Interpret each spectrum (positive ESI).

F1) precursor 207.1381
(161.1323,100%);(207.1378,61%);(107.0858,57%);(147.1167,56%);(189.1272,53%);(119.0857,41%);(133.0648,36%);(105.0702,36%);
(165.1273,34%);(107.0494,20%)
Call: The ion is C13H19O2+. Retention 5.5 min.
Fragment ions: 207.1378: C13H19O2+ precursor; 189.1272: C13H17O+ loss of H2O; 165.1273: C11H17O+ loss of C2H2O; 161.1323: C12H17+ loss of CH2O2; 147.1167: C11H15+ loss of C2H4O2; 133.0648: C9H9O+ loss of C4H10O; 119.0857: C9H11+ loss of C4H8O2; 107.0858: C8H11+; 107.0494: C7H7O+; 105.0702: C8H9+

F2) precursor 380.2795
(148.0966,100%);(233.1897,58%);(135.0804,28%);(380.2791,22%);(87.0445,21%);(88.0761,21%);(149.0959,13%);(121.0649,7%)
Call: Tentative composition C22H38NO4+. Retention 5.6 min.
Fragment ions: 380.2791: C22H38NO4+ precursor; 233.1897: C16H25O+; 149.0959: C10H13O+; 148.0966: C6H14NO3+; 135.0804: C9H11O+; 121.0649: C8H9O+; 88.0761: C4H10NO+; 87.0445: C4H7O2+

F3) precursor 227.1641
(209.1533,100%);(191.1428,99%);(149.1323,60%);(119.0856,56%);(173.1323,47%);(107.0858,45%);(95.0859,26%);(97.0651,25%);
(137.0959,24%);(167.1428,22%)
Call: The ion is C13H23O3+. Retention 5.7 min.
Fragment ions: 209.1533: C13H21O2+ loss of H2O; 191.1428: C13H19O+ loss of 2 H2O; 173.1323: C13H17+ loss of 3 H2O; 167.1428: C11H19O+ loss of C2H4O2; 149.1323: C11H17+ loss of C2H6O3; 137.0959: C9H13O+ loss of C4H10O2; 119.0856: C9H11+; 107.0858: C8H11+; 97.0651: C6H9O+; 95.0859: C7H11+

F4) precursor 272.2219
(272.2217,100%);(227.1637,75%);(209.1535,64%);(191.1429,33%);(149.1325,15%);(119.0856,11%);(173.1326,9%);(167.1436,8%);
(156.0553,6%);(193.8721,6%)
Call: C15H30NO3+; most likely C15H26O3 as [M+NH4]+. No structure assigned. Retention 5.7 min.
Fragment ions: 272.2217: C15H30NO3+ precursor; 227.1637: C13H23O3+ loss of C2H7N; 209.1535: C13H21O2+ loss of C2H9NO; 191.1429: C13H19O+ loss of C2H11NO2; 173.1326: C13H17+ loss of C2H13NO3; 167.1436: C11H19O+; 149.1325: C11H17+; 119.0856: C9H11+

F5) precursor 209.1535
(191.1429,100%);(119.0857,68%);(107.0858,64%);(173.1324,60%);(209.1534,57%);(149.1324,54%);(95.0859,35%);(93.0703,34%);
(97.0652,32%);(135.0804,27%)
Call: The ion is C13H21O2+. Retention 5.7 min.
Fragment ions: 209.1534: C13H21O2+ precursor; 191.1429: C13H19O+ loss of H2O; 173.1324: C13H17+ loss of 2 H2O; 149.1324: C11H17+ loss of C2H4O2; 135.0804: C9H11O+ loss of C4H10O; 119.0857: C9H11+ loss of C4H10O2; 107.0858: C8H11+; 97.0652: C6H9O+; 95.0859: C7H11+; 93.0703: C7H9+

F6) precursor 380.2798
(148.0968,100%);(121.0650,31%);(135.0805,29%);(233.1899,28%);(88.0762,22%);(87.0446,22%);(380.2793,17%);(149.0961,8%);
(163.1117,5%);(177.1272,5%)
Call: Tentative composition C22H38NO4+. Retention 5.8 min.
Fragment ions: 380.2793: C22H38NO4+ precursor; 233.1899: C16H25O+; 177.1272: C12H17O+; 163.1117: C11H15O+; 149.0961: C10H13O+; 148.0968: C6H14NO3+; 135.0805: C9H11O+; 121.0650: C8H9O+; 88.0762: C4H10NO+; 87.0446: C4H7O2+

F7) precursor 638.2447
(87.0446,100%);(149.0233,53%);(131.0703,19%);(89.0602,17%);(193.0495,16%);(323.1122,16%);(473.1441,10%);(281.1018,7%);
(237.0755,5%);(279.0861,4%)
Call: C30H40NO14+; most likely C30H36O14 as [M+NH4]+. No structure assigned. Retention 5.9 min.
Fragment ions: 473.1441: C24H25O10+; 323.1122: C16H19O7+; 281.1018: C14H17O6+; 279.0861: C14H15O6+; 237.0755: C12H13O5+; 193.0495: C10H9O4+; 149.0233: C8H5O3+; 131.0703: C6H11O3+; 89.0602: C4H9O2+; 87.0446: C4H7O2+
Candidates for C30H36O14 [M+NH4]+, with the chance of each: CC(=O)OCCOCCOC(=O)c1ccccc1C(=O)OCCOCCOC(=O)c1ccccc1C(=O)OCCOCCO (in silico) 0.15; something else 0.85

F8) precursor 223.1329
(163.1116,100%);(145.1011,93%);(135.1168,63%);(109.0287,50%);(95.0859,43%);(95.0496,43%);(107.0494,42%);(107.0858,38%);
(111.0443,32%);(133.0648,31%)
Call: The ion is C13H19O3+. Retention 5.9 min.
Fragment ions: 163.1116: C11H15O+ loss of C2H4O2; 145.1011: C11H13+ loss of C2H6O3; 135.1168: C10H15+ loss of C3H4O3; 133.0648: C9H9O+ loss of C4H10O2; 111.0443: C6H7O2+; 109.0287: C6H5O2+; 107.0858: C8H11+; 107.0494: C7H7O+; 95.0859: C7H11+; 95.0496: C6H7O+

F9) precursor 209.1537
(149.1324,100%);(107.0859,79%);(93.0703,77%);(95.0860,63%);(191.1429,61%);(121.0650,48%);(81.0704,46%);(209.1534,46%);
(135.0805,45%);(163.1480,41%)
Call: The ion is C13H21O2+. Retention 5.9 min.
Fragment ions: 209.1534: C13H21O2+ precursor; 191.1429: C13H19O+ loss of H2O; 163.1480: C12H19+ loss of CH2O2; 149.1324: C11H17+ loss of C2H4O2; 135.0805: C9H11O+ loss of C4H10O; 121.0650: C8H9O+ loss of C5H12O; 107.0859: C8H11+; 95.0860: C7H11+; 93.0703: C7H9+; 81.0704: C6H9+

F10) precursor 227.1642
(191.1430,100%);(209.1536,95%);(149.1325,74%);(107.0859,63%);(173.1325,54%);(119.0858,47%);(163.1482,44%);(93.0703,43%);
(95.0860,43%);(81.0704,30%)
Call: The ion is best explained as C13H23O3+. Retention 6.0 min.
Fragment ions: 209.1536: C13H21O2+ loss of H2O; 191.1430: C13H19O+ loss of 2 H2O; 173.1325: C13H17+ loss of 3 H2O; 163.1482: C12H19+ loss of CH2O2 + H2O; 149.1325: C11H17+ loss of C2H6O3; 119.0858: C9H11+; 107.0859: C8H11+; 95.0860: C7H11+; 93.0703: C7H9+; 81.0704: C6H9+

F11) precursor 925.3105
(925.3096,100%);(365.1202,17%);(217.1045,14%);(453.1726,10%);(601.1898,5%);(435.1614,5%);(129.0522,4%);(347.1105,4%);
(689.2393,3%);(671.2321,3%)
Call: C44H54NaO20+; most likely C44H54O20 as [M+Na]+. No structure assigned. Likely class: Benzene and substituted derivatives. Retention 6.0 min.
Fragment ions: 925.3096: C44H54NaO20+ precursor; 689.2393: C41H37O10+; 601.1898: C28H34NaO13+; 453.1726: C20H30NaO10+; 365.1202: C16H22NaO8+; 347.1105: C16H20NaO7+; 217.1045: C8H18NaO5+; 129.0522: C4H10NaO3+
Candidates for C44H54O20 [M+Na]+, with the chance of each: O=C(OCCOCCO)c1ccccc1C(=O)OCCOCCOC(=O)c1ccccc1C(=O)OCCOCCOC(=O)c1ccccc1C(=O)OCCOCCOCCOCCO (in silico) 0.22; something else 0.78

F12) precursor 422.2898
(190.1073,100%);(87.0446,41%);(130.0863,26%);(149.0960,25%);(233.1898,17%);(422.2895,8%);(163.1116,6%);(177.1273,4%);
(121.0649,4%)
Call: Tentative composition C24H40NO5+. Retention 6.0 min.
Fragment ions: 422.2895: C24H40NO5+ precursor; 233.1898: C16H25O+; 190.1073: C8H16NO4+; 177.1273: C12H17O+; 163.1116: C11H15O+; 149.0960: C10H13O+; 130.0863: C6H12NO2+; 121.0649: C8H9O+; 87.0446: C4H7O2+

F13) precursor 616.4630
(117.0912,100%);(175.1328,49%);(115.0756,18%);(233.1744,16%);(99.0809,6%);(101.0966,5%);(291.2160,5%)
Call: [M+NH4]+ of C30H62O11: PPG (10), CC(O)COC(C)COC(C)COC(C)COC(C)COC(C)COC(C)COC(C)COC(C)COC(C)CO, or an isomer much like it. Likely class: Organooxygen compounds. Retention 6.1 min.
Fragment ions: 291.2160: C15H31O5+; 233.1744: C12H25O4+; 175.1328: C9H19O3+; 117.0912: C6H13O2+; 115.0756: C6H11O2+; 101.0966: C6H13O+; 99.0809: C6H11O+
Candidates for C30H62O11 [M+NH4]+, with the chance of each: PPG (10), CC(O)COC(C)COC(C)COC(C)COC(C)COC(C)COC(C)COC(C)COC(C)COC(C)CO 0.48; CC(O)COC(C)COC(C)COC(C)COC(C)COCC(C)OCC(C)OCC(C)OCC(C)OCC(C)O 0.10; something else 0.42

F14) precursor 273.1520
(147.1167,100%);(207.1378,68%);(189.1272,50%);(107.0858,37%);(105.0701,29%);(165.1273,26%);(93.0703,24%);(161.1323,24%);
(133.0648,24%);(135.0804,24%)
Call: Tentative composition C14H25O3S+. Retention 6.2 min.
Fragment ions: 207.1378: C13H19O2+ loss of CH6OS; 189.1272: C13H17O+ loss of CH8O2S; 165.1273: C11H17O+; 161.1323: C12H17+; 147.1167: C11H15+; 135.0804: C9H11O+; 133.0648: C9H9O+; 107.0858: C8H11+; 105.0701: C8H9+; 93.0703: C7H9+

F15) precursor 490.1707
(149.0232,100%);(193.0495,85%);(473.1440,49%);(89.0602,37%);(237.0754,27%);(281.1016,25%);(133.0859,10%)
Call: C24H28NO10+; most likely C24H24O10 as [M+NH4]+. No structure assigned. Retention 6.2 min.
Fragment ions: 473.1440: C24H25O10+ loss of NH3; 281.1016: C14H17O6+; 237.0754: C12H13O5+; 193.0495: C10H9O4+; 149.0232: C8H5O3+; 133.0859: C6H13O3+; 89.0602: C4H9O2+
Candidates for C24H24O10 [M+NH4]+, with the chance of each: O=C1OCCOCCOC(=O)c2ccccc2C(=O)OCCOCCOC(=O)c2ccccc21 0.30; O=C1OCCOCCOC(=O)c2ccc(cc2)C(=O)OCCOCCOC(=O)c2ccc1cc2 0.24; something else 0.46

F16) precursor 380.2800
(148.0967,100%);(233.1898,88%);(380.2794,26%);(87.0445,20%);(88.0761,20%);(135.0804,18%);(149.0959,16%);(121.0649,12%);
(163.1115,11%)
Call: Tentative composition C22H38NO4+. Retention 6.4 min.
Fragment ions: 380.2794: C22H38NO4+ precursor; 233.1898: C16H25O+; 163.1115: C11H15O+; 149.0959: C10H13O+; 148.0967: C6H14NO3+; 135.0804: C9H11O+; 121.0649: C8H9O+; 88.0761: C4H10NO+; 87.0445: C4H7O2+

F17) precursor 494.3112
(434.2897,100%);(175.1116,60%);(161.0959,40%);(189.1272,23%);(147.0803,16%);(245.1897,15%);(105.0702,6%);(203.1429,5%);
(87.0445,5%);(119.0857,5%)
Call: The ion is C27H44NO7+. Retention 6.7 min.
Fragment ions: 434.2897: C25H40NO5+ loss of C2H4O2; 245.1897: C17H25O+; 203.1429: C14H19O+; 189.1272: C13H17O+; 175.1116: C12H15O+; 161.0959: C11H13O+; 147.0803: C10H11O+; 119.0857: C9H11+; 105.0702: C8H9+; 87.0445: C4H7O2+

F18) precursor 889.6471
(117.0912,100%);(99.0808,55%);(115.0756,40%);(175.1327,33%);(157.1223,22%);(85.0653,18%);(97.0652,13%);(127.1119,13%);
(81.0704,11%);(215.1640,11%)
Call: The ion is C45H93O16+. Retention 6.8 min.
Fragment ions: 215.1640: C12H23O3+; 175.1327: C9H19O3+; 157.1223: C9H17O2+; 127.1119: C8H15O+; 117.0912: C6H13O2+; 115.0756: C6H11O2+; 99.0808: C6H11O+; 97.0652: C6H9O+; 85.0653: C5H9O+; 81.0704: C6H9+

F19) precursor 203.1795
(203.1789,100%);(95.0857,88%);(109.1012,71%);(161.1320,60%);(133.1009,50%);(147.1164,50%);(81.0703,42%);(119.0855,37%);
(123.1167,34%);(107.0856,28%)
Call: The ion is C15H23+. Retention 6.8 min.
Fragment ions: 203.1789: C15H23+ precursor; 161.1320: C12H17+ loss of C3H6; 147.1164: C11H15+ loss of C4H8; 133.1009: C10H13+ loss of C5H10; 123.1167: C9H15+ loss of C6H8; 119.0855: C9H11+ loss of C6H12; 109.1012: C8H13+ loss of C7H10; 107.0856: C8H11+ loss of C7H12; 95.0857: C7H11+; 81.0703: C6H9+

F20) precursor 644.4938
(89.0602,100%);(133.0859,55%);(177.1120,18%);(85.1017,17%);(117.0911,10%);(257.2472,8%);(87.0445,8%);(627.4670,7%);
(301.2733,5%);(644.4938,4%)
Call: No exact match. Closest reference: Polidocanol, CCCCCCCCCCCCOCCOCCOCCOCCOCCOCCOCCOCCOCCO ([M+NH4]+ 600.4681), shifted by +44.0262 (+C2H4O). So [M+NH4]+ of C32H66O11. The formula is firmer than the structure. Retention 6.9 min.
Fragment ions: 644.4938: C32H70NO11+ precursor; 627.4670: C32H67O11+ loss of NH3; 301.2733: C18H37O3+; 257.2472: C16H33O2+; 177.1120: C8H17O4+; 133.0859: C6H13O3+; 117.0911: C6H13O2+; 89.0602: C4H9O2+; 87.0445: C4H7O2+; 85.1017: C6H13+

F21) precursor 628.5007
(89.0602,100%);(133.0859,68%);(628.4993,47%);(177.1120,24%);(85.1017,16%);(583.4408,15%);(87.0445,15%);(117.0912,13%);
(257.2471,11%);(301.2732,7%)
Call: The ion is C32H70NO10+. Retention 6.9 min.
Fragment ions: 628.4993: C32H70NO10+ precursor; 583.4408: C30H63O10+ loss of C2H7N; 301.2732: C18H37O3+; 257.2471: C16H33O2+; 177.1120: C8H17O4+; 133.0859: C6H13O3+; 117.0912: C6H13O2+; 89.0602: C4H9O2+; 87.0445: C4H7O2+; 85.1017: C6H13+

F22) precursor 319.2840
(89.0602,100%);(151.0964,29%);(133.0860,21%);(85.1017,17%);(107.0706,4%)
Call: Triethylene Glycol Monododecyl Ether, C18H38O4, [M+H]+, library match (level 2). SMILES CCCCCCCCCCCCOCCOCCOCCO Branching and double-bond position are not determined by this spectrum. Retention 7.0 min.
Fragment ions: 151.0964: C6H15O4+; 107.0706: C4H11O3+; 85.1017: C6H13+

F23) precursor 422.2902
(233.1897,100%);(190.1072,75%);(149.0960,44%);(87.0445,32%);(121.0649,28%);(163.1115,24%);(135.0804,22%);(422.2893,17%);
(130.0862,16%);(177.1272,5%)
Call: Tentative composition C24H40NO5+. Retention 7.2 min.
Fragment ions: 422.2893: C24H40NO5+ precursor; 233.1897: C16H25O+; 190.1072: C8H16NO4+; 177.1272: C12H17O+; 163.1115: C11H15O+; 149.0960: C10H13O+; 135.0804: C9H11O+; 130.0862: C6H12NO2+; 121.0649: C8H9O+; 87.0445: C4H7O2+

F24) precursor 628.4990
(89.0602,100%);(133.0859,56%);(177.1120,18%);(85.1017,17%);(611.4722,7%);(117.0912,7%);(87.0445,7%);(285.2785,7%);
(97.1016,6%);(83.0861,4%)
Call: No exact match. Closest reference: Polidocanol, CCCCCCCCCCCCOCCOCCOCCOCCOCCOCCOCCOCCOCCO ([M+NH4]+ 600.4681), shifted by +28.0313 (+C2H4). Ion C32H70NO10+, neutral C32H66O10. Likely change: C2H4 more (chain two carbons longer, or two methyls). Retention 7.2 min.
Fragment ions: 611.4722: C32H67O10+ loss of NH3; 285.2785: C18H37O2+; 177.1120: C8H17O4+; 133.0859: C6H13O3+; 117.0912: C6H13O2+; 97.1016: C7H13+; 89.0602: C4H9O2+; 87.0445: C4H7O2+; 85.1017: C6H13+; 83.0861: C6H11+

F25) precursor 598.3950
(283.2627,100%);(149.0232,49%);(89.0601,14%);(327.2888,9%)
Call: C32H56NO9+; most likely C32H52O9 as [M+NH4]+. No structure assigned. Retention 7.5 min.
Fragment ions: 327.2888: C20H39O3+; 283.2627: C18H35O2+; 149.0232: C8H5O3+
Candidates for C32H52O9 [M+NH4]+, with the chance of each: CCCCCCCCCCCCCCCC(=O)OCCOCCOC(=O)c1ccccc1C(=O)OCCOCCO (in silico) 0.16; something else 0.84

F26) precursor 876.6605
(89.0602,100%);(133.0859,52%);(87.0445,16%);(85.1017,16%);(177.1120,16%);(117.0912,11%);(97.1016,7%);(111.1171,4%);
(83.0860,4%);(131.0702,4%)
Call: C44H94NO15+; most likely C44H90O15 as [M+NH4]+. No structure assigned. Retention 7.6 min.
Fragment ions: 177.1120: C8H17O4+; 133.0859: C6H13O3+; 131.0702: C6H11O3+; 117.0912: C6H13O2+; 111.1171: C8H15+; 97.1016: C7H13+; 89.0602: C4H9O2+; 87.0445: C4H7O2+; 85.1017: C6H13+; 83.0860: C6H11+
Candidates for C44H90O15 [M+NH4]+, with the chance of each: CCCCCCCCCCCCCCCCOCCOCCOCCOCCOCCOCCOCCOCCOCCOCCOCCOCCOCCOCCO 0.43; something else 0.57

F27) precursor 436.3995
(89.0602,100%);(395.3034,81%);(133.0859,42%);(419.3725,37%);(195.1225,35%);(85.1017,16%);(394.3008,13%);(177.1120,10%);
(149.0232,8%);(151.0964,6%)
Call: C24H54NO5+; most likely C24H50O5 as [M+NH4]+. No structure assigned. Retention 7.8 min.
Fragment ions: 419.3725: C24H51O5+ loss of NH3; 195.1225: C8H19O5+; 151.0964: C6H15O4+; 85.1017: C6H13+
Candidates for C24H50O5 [M+NH4]+, with the chance of each: 2-[2-[2-(2-hexadecoxyethoxy)ethoxy]ethoxy]ethanol, CCCCCCCCCCCCCCCCOCCOCCOCCOCCO 0.48; something else 0.52

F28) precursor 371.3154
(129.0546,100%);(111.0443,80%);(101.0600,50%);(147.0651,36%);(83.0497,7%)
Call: Putatively Di(2-ethylhexyl) adipate (C22H42O4, [M+H]+): O=C(CCCCC(=O)OCC(CC)CCCC)OCC(CC)CCCC. Retention 7.8 min.
Fragment ions: 147.0651: C6H11O4+; 129.0546: C6H9O3+; 111.0443: C6H7O2+; 101.0600: C5H9O2+; 83.0497: C5H7O+

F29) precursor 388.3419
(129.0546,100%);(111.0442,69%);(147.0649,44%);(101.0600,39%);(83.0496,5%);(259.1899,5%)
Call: The ion is C22H46NO4+. Retention 7.8 min.
Fragment ions: 259.1899: C14H27O4+; 147.0649: C6H11O4+; 129.0546: C6H9O3+; 111.0442: C6H7O2+; 101.0600: C5H9O2+; 83.0496: C5H7O+

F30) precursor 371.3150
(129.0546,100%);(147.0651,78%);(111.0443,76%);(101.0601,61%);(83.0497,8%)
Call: Level 2: Di(2-ethylhexyl) adipate | C22H42O4 | [M+H]+ | CCCCC(CC)COC(=O)CCCCC(=O)OCC(CC)CCCC Stereochemistry is not determined. Retention 8.0 min.
Fragment ions: 147.0651: C6H11O4+; 129.0546: C6H9O3+; 111.0443: C6H7O2+; 101.0601: C5H9O2+; 83.0497: C5H7O+

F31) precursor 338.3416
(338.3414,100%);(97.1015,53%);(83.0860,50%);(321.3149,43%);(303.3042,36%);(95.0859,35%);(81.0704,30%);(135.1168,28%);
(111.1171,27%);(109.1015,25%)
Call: C22H44NO+; most likely C22H43NO as [M+H]+. No structure assigned. Retention 8.1 min.
Fragment ions: 338.3414: C22H44NO+ precursor; 321.3149: C22H41O+ loss of NH3; 303.3042: C22H39+ loss of H2O + NH3; 135.1168: C10H15+; 111.1171: C8H15+; 109.1015: C8H13+; 97.1015: C7H13+; 95.0859: C7H11+; 83.0860: C6H11+; 81.0704: C6H9+

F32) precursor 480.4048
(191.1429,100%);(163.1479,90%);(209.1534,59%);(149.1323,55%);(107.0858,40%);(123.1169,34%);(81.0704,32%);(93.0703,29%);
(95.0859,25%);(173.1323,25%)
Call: The ion is C29H54NO4+. Retention 8.3 min.
Fragment ions: 209.1534: C13H21O2+; 191.1429: C13H19O+; 173.1323: C13H17+; 163.1479: C12H19+; 149.1323: C11H17+; 123.1169: C9H15+; 107.0858: C8H11+; 95.0859: C7H11+; 93.0703: C7H9+; 81.0704: C6H9+

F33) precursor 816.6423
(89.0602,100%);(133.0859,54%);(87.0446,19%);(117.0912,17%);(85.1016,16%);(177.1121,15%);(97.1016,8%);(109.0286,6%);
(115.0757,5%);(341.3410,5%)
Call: C42H90NO13+; most likely C42H86O13 as [M+NH4]+. No structure assigned. Likely class: Organooxygen compounds. Retention 8.3 min.
Fragment ions: 341.3410: C22H45O2+; 177.1121: C8H17O4+; 133.0859: C6H13O3+; 117.0912: C6H13O2+; 115.0757: C6H11O2+; 109.0286: C6H5O2+; 97.1016: C7H13+; 89.0602: C4H9O2+; 87.0446: C4H7O2+; 85.1016: C6H13+
Candidates for C42H86O13 [M+NH4]+, with the chance of each: CCCCCCCCCCCCCCCCCCOCCOCCOCCOCCOCCOCCOCCOCCOCCOCCOCCOCCO 0.30; something else 0.70

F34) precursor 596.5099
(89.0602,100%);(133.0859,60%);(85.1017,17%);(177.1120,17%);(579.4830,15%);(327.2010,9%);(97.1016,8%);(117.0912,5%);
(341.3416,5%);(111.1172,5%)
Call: C32H70NO8+; most likely C32H66O8 as [M+NH4]+. No structure assigned. Retention 8.4 min.
Fragment ions: 579.4830: C32H67O8+ loss of NH3; 327.2010: C14H31O8+; 117.0912: C6H13O2+; 111.1172: C8H15+; 97.1016: C7H13+; 85.1017: C6H13+
Candidates for C32H66O8 [M+NH4]+, with the chance of each: CCCCCCCCCCCCCCCCCCOCCOCCOCCOCCOCCOCCOCCO 0.51; something else 0.49

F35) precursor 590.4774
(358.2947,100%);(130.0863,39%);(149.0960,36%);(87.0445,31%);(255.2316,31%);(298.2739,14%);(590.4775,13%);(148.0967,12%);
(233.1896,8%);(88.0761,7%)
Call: Level 4: C36H64NO5+. Retention 8.5 min.
Fragment ions: 590.4775: C36H64NO5+ precursor; 358.2947: C20H40NO4+; 298.2739: C18H36NO2+; 255.2316: C16H31O2+; 233.1896: C16H25O+; 149.0960: C10H13O+; 87.0445: C4H7O2+

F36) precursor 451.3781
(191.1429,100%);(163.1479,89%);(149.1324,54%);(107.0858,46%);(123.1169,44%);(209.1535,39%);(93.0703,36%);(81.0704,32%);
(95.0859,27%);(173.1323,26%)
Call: Tentative composition C28H51O4+. Retention 8.5 min.
Fragment ions: 209.1535: C13H21O2+; 191.1429: C13H19O+; 173.1323: C13H17+; 163.1479: C12H19+; 149.1324: C11H17+; 123.1169: C9H15+; 107.0858: C8H11+; 95.0859: C7H11+; 93.0703: C7H9+; 81.0704: C6H9+

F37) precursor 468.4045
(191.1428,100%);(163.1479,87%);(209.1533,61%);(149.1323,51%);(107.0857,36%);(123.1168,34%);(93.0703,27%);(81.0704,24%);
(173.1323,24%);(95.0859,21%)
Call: The ion is C28H54NO4+. Retention 8.6 min.
Fragment ions: 209.1533: C13H21O2+; 191.1428: C13H19O+; 173.1323: C13H17+; 163.1479: C12H19+; 149.1323: C11H17+; 123.1168: C9H15+; 107.0857: C8H11+; 95.0859: C7H11+; 93.0703: C7H9+; 81.0704: C6H9+

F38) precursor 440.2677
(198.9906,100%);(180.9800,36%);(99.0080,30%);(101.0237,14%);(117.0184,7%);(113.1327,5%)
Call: Tentative: Docusate (C20H38O7S, [M+NH4]+), CCC(CCCC)COC(=O)CC(C(=O)OCC(CC)CCCC)S(=O)(=O)O, or a close isomer. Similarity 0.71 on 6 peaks. Retention 8.7 min.
Fragment ions: 198.9906: C4H7O7S+; 180.9800: C4H5O6S+; 117.0184: C4H5O4+; 101.0237: C4H5O3+; 99.0080: C4H3O3+

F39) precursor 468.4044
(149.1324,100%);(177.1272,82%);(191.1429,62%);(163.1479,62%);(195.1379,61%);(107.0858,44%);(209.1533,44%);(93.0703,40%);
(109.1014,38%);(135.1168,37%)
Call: The ion is C28H54NO4+. Retention 8.7 min.
Fragment ions: 209.1533: C13H21O2+; 195.1379: C12H19O2+; 191.1429: C13H19O+; 177.1272: C12H17O+; 163.1479: C12H19+; 149.1324: C11H17+; 135.1168: C10H15+; 109.1014: C8H13+; 107.0858: C8H11+; 93.0703: C7H9+

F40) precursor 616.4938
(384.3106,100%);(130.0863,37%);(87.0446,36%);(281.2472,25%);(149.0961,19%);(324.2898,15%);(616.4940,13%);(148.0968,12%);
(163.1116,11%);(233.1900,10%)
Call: Formula only (level 4): ion C38H66NO5+; adduct uncertain. Retention 8.8 min.
Fragment ions: 616.4940: C38H66NO5+ precursor; 384.3106: C22H42NO4+; 324.2898: C20H38NO2+; 281.2472: C18H33O2+; 233.1900: C16H25O+; 163.1116: C11H15O+; 149.0961: C10H13O+; 87.0446: C4H7O2+

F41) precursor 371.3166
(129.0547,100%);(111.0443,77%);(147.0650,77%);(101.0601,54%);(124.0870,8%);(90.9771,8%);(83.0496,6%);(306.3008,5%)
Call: C22H43O4+; most likely C22H42O4 as [M+H]+. No structure assigned. Retention 9.0 min.
Fragment ions: 147.0650: C6H11O4+; 129.0547: C6H9O3+; 111.0443: C6H7O2+; 101.0601: C5H9O2+; 83.0496: C5H7O+
Candidates for C22H42O4 [M+H]+, with the chance of each: Di(2-ethylhexyl) adipate, CCCCC(CC)COC(=O)CCCCC(=O)OCC(CC)CCCC 0.30; bis(2,2,4-trimethylpentyl) hexanedioate, CC(C)CC(C)(C)COC(=O)CCCCC(=O)OCC(C)(C)CC(C)C 0.05; Dioctyl adipate, CCCCCCCCOC(=O)CCCCC(=O)OCCCCCCCC 0.04; something else 0.61

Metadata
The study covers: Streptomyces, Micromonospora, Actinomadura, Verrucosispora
Mass spectrometer: Q Exactive
Time: 7 days
Material: bacterial culture crude extract
Strain: PTE-006
Method: Q Exactive, C18, positive mode
Extract: ethyl acetate
Medium: medium A1
Title: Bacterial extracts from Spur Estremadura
